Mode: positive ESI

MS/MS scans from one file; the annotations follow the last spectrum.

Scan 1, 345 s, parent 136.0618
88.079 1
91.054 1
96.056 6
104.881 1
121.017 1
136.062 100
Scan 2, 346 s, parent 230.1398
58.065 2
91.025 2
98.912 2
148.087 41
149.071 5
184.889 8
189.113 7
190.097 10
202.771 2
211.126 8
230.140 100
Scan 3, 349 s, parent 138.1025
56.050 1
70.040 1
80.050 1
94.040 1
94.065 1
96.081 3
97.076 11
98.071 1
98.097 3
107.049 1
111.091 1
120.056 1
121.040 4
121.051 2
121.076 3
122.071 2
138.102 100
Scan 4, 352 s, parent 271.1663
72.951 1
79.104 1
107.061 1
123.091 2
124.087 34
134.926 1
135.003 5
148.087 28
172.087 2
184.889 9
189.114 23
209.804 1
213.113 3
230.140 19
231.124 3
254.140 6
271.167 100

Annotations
1 (136.0618): Ion formula C5H6N5+; adduct and structure open.
Peak assignments: 136.062 = C5H6N5+ (precursor); 96.056 = C4H6N3+ (loss of CN2)
2 (230.1398): C12H16N5+; most likely C12H15N5 as [M+H]+. No structure assigned.
Peak assignments: 230.140 = C12H16N5+ (precursor); 189.113 = C10H13N4+ (loss of C2H3N); 148.087 = C8H10N3+ (loss of C4H6N2); 58.065 = C3H8N+
3 (138.1025): Ion formula C7H12N3+; adduct and structure open.
Peak assignments: 138.102 = C7H12N3+ (precursor); 122.071 = C6H8N3+ (loss of CH4); 121.076 = C7H9N2+ (loss of NH3); 111.091 = C6H11N2+ (loss of HCN); 98.097 = C6H12N+ (loss of CN2); 98.071 = C4H8N3+ (loss of C3H4); 97.076 = C5H9N2+ (loss of C2H3N); 96.081 = C6H10N+ (loss of CH2N2); 94.065 = C6H8N+ (loss of CH4N2); 94.040 = C4H4N3+ (loss of C3H8); 80.050 = C5H6N+ (loss of C2H6N2); 56.050 = C3H6N+ (loss of C4H6N2)
4 (271.1663): Ion formula probably C14H19N6+.
Peak assignments: 271.167 = C14H19N6+ (precursor); 254.140 = C14H16N5+ (loss of NH3); 230.140 = C12H16N5+ (loss of C2H3N); 213.113 = C12H13N4+ (loss of C2H6N2); 189.114 = C10H13N4+ (loss of C4H6N2); 172.087 = C10H10N3+ (loss of C4H9N3); 148.087 = C8H10N3+; 124.087 = C6H10N3+; 123.091 = C7H11N2+; 107.061 = C6H7N2+
